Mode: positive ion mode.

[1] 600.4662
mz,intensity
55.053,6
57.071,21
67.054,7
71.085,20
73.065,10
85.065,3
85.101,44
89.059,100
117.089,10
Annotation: Formula C30H62O10, ion [M+NH4]+. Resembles Polidocanol (C(COCCOCCOCCOCCO)OCCOCCOCCOCCOCCCCCCCCCCCC) but not peak for peak; possibly an isomer. Chain isomers are possible. Class: Organooxygen compounds. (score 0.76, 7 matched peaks). tR 27.3 min.
Peak formulas, by exact mass: 117.089 C6H13O2+; 89.059 C4H9O2+; 85.101 C6H13+; 73.065 C4H9O+; 71.085 C5H11+; 57.071 C4H9+; 55.053 C4H7+

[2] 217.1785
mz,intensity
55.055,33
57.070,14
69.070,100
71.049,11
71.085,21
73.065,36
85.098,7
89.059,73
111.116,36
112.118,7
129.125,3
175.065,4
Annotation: Likely formula C12H24O3 ([M+H]+, ion C12H25O3+). Confidence 0.94. tR 24.8 min.
Possible structures for C12H24O3 [M+H]+ (probability): 0.28 CC(C)C(=O)OCC(C)(C)C(O)C(C)C; 0.07 (1-hydroxy-2,2,4-trimethylpentan-3-yl) 2-methylpropanoate, CC(C)C(=O)OC(C(C)C)C(C)(C)CO; 0.03 3-hydroxy-2,4,4-trimethylpentyl 2-methylpropanoate, CC(C)C(=O)OCC(C)C(O)C(C)(C)C; 0.03 CC(C)C(=O)OC(C(C)CO)C(C)(C)C; 0.59 none of these
Peak formulas, by exact mass: 111.116 C8H15+; 73.065 C4H9O+; 71.085 C5H11+; 71.049 C4H7O+; 69.070 C5H9+; 57.070 C4H9+; 55.055 C4H7+

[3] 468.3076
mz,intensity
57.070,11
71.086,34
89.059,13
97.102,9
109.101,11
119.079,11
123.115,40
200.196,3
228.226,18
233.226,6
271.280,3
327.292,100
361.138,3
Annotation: Level 3: LPE 17:0 | C22H46NO7P | [M+H]+. Branching and the place of the chain on the backbone are not determined. tR 26.5 min.
Peak formulas, by exact mass: 327.292 C20H39O3+; 233.226 C17H29+; 123.115 C9H15+; 109.101 C8H13+; 97.102 C7H13+; 89.059 C4H9O2+; 71.086 C5H11+; 57.070 C4H9+

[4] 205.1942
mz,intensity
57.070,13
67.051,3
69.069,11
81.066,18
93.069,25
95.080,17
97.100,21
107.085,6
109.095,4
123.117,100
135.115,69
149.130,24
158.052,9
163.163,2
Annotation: Ion formula C15H25+; adduct and structure open. Confidence 1.00. tR 26.4 min.
Peak formulas, by exact mass: 135.115 C10H15+ loss of C5H10; 123.117 C9H15+ loss of C6H10; 107.085 C8H11+ loss of C7H14; 97.100 C7H13+; 93.069 C7H9+; 69.069 C5H9+; 57.070 C4H9+

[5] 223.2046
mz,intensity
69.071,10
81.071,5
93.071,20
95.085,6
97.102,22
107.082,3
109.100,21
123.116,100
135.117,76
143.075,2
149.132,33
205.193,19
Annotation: Ion formula C15H27O+; adduct and structure open. Confidence 1.00. tR 26.4 min.
Peak formulas, by exact mass: 205.193 C15H25+ loss of H2O; 149.132 C11H17+ loss of C4H10O; 135.117 C10H15+ loss of C5H12O; 123.116 C9H15+; 109.100 C8H13+; 97.102 C7H13+; 95.085 C7H11+; 93.071 C7H9+; 81.071 C6H9+; 69.071 C5H9+

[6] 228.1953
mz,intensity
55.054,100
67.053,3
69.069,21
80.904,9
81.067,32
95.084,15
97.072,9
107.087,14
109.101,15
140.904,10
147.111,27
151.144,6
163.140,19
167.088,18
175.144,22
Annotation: Ion formula C13H26NO2+; adduct and structure open. Confidence 0.99. tR 25.1 min.
Peak formulas, by exact mass: 109.101 C8H13+; 107.087 C8H11+; 95.084 C7H11+; 69.069 C5H9+; 55.054 C4H7+

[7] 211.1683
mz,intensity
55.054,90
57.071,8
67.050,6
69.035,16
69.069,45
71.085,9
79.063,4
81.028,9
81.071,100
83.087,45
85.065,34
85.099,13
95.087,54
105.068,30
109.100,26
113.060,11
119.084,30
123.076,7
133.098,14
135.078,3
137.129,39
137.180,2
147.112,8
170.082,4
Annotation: Ion formula C13H23O2+; adduct and structure open. Confidence 1.00. tR 26.0 min.
Peak formulas, by exact mass: 113.060 C6H9O2+ loss of C7H14; 109.100 C8H13+; 105.068 C8H9+; 95.087 C7H11+; 85.099 C6H13+; 85.065 C5H9O+; 83.087 C6H11+; 81.071 C6H9+; 71.085 C5H11+; 69.069 C5H9+; 57.071 C4H9+; 55.054 C4H7+

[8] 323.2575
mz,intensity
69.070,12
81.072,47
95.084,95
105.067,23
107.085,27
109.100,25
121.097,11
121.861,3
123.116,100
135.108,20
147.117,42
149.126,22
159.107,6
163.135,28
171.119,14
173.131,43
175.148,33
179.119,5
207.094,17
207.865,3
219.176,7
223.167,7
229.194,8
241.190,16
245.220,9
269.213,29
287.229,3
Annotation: Ion formula C20H35O3+; adduct and structure open. Confidence 0.98. tR 26.6 min.
Peak formulas, by exact mass: 269.213 C16H29O3+ loss of C4H6; 229.194 C17H25+ loss of C3H10O3; 223.167 C14H23O2+; 219.176 C15H23O+; 175.148 C13H19+; 173.131 C13H17+; 147.117 C11H15+; 123.116 C9H15+; 109.100 C8H13+; 107.085 C8H11+; 95.084 C7H11+; 81.072 C6H9+; 69.070 C5H9+

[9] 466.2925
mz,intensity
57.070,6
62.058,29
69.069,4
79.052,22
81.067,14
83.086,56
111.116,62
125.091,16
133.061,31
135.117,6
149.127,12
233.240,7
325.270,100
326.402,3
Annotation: Lipid: LPE 17:1 (C22H44NO7P, [M+H]+). tR 26.1 min.
Peak formulas, by exact mass: 325.270 C20H37O3+; 135.117 C10H15+; 111.116 C8H15+; 83.086 C6H11+; 62.058 C2H8NO+; 57.070 C4H9+

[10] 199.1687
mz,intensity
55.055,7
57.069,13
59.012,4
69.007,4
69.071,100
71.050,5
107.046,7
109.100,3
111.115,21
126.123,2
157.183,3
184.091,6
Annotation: Ion formula C12H23O2+; adduct and structure open. Confidence 1.00. tR 25.1 min.
Possible structures for C12H24O3 [M+H-H2O]+ (probability): 0.16 CC(C)C(=O)OCC(C)(C)C(O)C(C)C; 0.84 none of these
Peak formulas, by exact mass: 111.115 C8H15+ loss of C4H8O2; 71.050 C4H7O+; 69.071 C5H9+; 57.069 C4H9+; 55.055 C4H7+

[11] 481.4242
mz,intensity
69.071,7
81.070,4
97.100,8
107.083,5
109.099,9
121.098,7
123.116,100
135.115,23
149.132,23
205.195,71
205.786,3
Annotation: Ion formula C30H57O4+; adduct and structure open. Confidence 1.00. tR 26.5 min.
Possible structures for C15H28O2 [2M+H]+ (probability): 0.08 CC(C)(O)C1CCC2(C)CCCC(C)(O)C2C1; 0.06 4-[2-(4-hydroxycyclohexyl)propan-2-yl]cyclohexan-1-ol, CC(C)(C1CCC(O)CC1)C1CCC(O)CC1; 0.86 none of these
Peak formulas, by exact mass: 205.195 C15H25+; 149.132 C11H17+; 135.115 C10H15+; 123.116 C9H15+; 97.100 C7H13+; 81.070 C6H9+; 69.071 C5H9+

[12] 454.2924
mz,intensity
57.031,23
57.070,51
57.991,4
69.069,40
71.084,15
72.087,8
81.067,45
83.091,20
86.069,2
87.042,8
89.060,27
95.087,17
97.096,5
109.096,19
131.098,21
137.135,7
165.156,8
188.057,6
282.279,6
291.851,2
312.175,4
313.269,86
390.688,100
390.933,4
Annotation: Fragments are those of a lysophosphatidylethanolamine. Mass fits LPE 16:0, C21H44NO7P, as [M+H]+. tR 26.1 min.
Peak formulas, by exact mass: 282.279 C18H36NO+; 89.060 C4H9O2+; 71.084 C5H11+; 69.069 C5H9+; 57.070 C4H9+

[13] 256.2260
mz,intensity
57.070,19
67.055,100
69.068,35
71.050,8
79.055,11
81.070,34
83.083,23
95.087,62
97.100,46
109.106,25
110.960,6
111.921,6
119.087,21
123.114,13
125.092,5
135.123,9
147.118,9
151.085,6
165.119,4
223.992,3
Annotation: Ion formula C15H30NO2+; adduct and structure open. Confidence 1.00. tR 25.6 min.
Peak formulas, by exact mass: 119.087 C9H11+; 97.100 C7H13+; 95.087 C7H11+; 81.070 C6H9+; 79.055 C6H7+; 71.050 C4H7O+; 69.068 C5H9+; 67.055 C5H7+; 57.070 C4H9+

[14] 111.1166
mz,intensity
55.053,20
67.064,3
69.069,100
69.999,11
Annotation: Ion formula C8H15+; adduct and structure open. Confidence 0.99. tR 24.8 min.
Peak formulas, by exact mass: 69.069 C5H9+ loss of C3H6; 55.053 C4H7+ loss of C4H8

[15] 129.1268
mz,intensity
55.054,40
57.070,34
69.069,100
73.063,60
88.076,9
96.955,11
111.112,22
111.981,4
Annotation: Ion formula C8H17O+; adduct and structure open. Confidence 0.99. tR 24.8 min.
Peak formulas, by exact mass: 69.069 C5H9+ loss of C3H8O; 57.070 C4H9+ loss of C4H8O; 55.054 C4H7+ loss of C4H10O

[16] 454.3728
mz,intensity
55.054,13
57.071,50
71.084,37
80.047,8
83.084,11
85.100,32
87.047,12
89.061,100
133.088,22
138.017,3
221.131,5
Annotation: Ion formula C23H52NO7+; adduct and structure open. Likely class: Organooxygen compounds. Confidence 1.00. tR 27.1 min.
Peak formulas, by exact mass: 89.061 C4H9O2+; 85.100 C6H13+; 83.084 C6H11+; 71.084 C5H11+; 57.071 C4H9+; 55.054 C4H7+

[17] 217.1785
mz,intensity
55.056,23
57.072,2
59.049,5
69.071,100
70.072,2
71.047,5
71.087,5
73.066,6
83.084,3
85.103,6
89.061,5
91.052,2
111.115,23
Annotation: Likely formula C12H24O3 ([M+H]+, ion C12H25O3+). Confidence 0.95. tR 25.2 min.
Possible structures for C12H24O3 [M+H]+ (probability): 0.28 CC(C)C(=O)OCC(C)(C)C(O)C(C)C; 0.07 (1-hydroxy-2,2,4-trimethylpentan-3-yl) 2-methylpropanoate, CC(C)C(=O)OC(C(C)C)C(C)(C)CO; 0.03 3-hydroxy-2,4,4-trimethylpentyl 2-methylpropanoate, CC(C)C(=O)OCC(C)C(O)C(C)(C)C; 0.03 CC(C)C(=O)OC(C(C)CO)C(C)(C)C; 0.59 none of these
Peak formulas, by exact mass: 111.115 C8H15+; 73.066 C4H9O+; 71.087 C5H11+; 71.047 C4H7O+; 69.071 C5H9+; 59.049 C3H7O+

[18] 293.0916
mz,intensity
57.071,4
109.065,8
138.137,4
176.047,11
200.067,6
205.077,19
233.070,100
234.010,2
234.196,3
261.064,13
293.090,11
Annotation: Likely formula C17H12N2O3 ([M+H]+, ion C17H13N2O3+). Confidence 0.93. tR 24.9 min.
Possible structures for C17H12N2O3 [M+H]+ (probability): 0.23 Phaitanthrin e, COC(=O)c1c2ccccc2n2c(=O)c3ccccc3[nH]c12; 0.03 methyl 1-(furan-3-yl)-9H-pyrido[3,4-b]indole-3-carboxylate, COC(=O)c1cc2c([nH]c3ccccc32)c(-c2ccoc2)n1; 0.74 none of these
Peak formulas, by exact mass: 293.090 precursor; 261.064 C16H9N2O2+ loss of CH4O; 233.070 C15H9N2O+ loss of C2H4O2; 205.077 C14H9N2+ loss of C3H4O3

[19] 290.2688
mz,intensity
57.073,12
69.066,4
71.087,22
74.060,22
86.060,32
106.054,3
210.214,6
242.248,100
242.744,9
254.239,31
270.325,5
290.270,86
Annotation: Ion formula C16H36NO3+; adduct and structure open. Confidence 0.95. tR 25.9 min.
Possible structures for C16H32O3 [M+NH4]+ (probability): 0.15 hydroxyhexadecanoate, CCCCCCCCCCCCCCC(O)C(=O)O; 0.85 none of these
Peak formulas, by exact mass: 290.270 precursor; 242.248 C15H32NO+ loss of CH4O2; 86.060 C4H8NO+; 74.060 C3H8NO+; 71.087 C5H11+

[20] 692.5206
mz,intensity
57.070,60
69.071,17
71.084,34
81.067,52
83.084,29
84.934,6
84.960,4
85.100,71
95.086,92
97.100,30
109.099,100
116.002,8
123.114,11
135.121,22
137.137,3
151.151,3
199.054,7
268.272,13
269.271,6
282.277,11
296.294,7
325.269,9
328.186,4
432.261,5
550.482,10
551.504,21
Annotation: Likely formula C37H74NO8P ([M+H]+, ion C37H75NO8P+). Likely class: Glycerophospholipids. Confidence 0.95. tR 27.4 min.
Peak formulas, by exact mass: 551.504 C35H67O4+; 550.482 C34H64NO4+; 296.294 C19H38NO+; 282.277 C18H36NO+; 109.099 C8H13+; 97.100 C7H13+; 95.086 C7H11+; 85.100 C6H13+; 83.084 C6H11+; 71.084 C5H11+; 69.071 C5H9+; 57.070 C4H9+

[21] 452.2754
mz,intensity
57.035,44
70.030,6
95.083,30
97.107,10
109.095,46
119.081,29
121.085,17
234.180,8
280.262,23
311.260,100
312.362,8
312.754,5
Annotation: Lipid: LPE 16:1 (C21H42NO7P, [M+H]+). tR 25.8 min.
Peak formulas, by exact mass: 311.260 C19H35O3+; 280.262 C18H34NO+; 121.085 C5H13O3+; 70.030 C3H4NO+; 57.035 C3H5O+

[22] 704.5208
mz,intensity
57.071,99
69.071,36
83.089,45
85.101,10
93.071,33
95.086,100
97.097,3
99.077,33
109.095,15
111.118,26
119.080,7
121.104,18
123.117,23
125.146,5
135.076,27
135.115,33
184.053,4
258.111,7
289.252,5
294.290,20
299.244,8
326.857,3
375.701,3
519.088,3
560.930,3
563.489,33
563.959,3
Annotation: Ion formula C38H75NO8P+; adduct and structure open. Confidence 0.95. tR 26.9 min.
Peak formulas, by exact mass: 289.252 C20H33O+; 135.115 C10H15+; 123.117 C9H15+; 111.118 C8H15+; 95.086 C7H11+; 93.071 C7H9+; 85.101 C6H13+; 69.071 C5H9+; 57.071 C4H9+

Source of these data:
Organism or sample type: Streptomyces sp.
Mass spectrometer: 6530A Q-TOF LC/MS
Latitude and longitude as deposited: 26.59 N, 102.03 W
Dataset: Mexican Actinobacterial Isolates
Keywords: Streptomyces, Nocardia, Natural products
Accession: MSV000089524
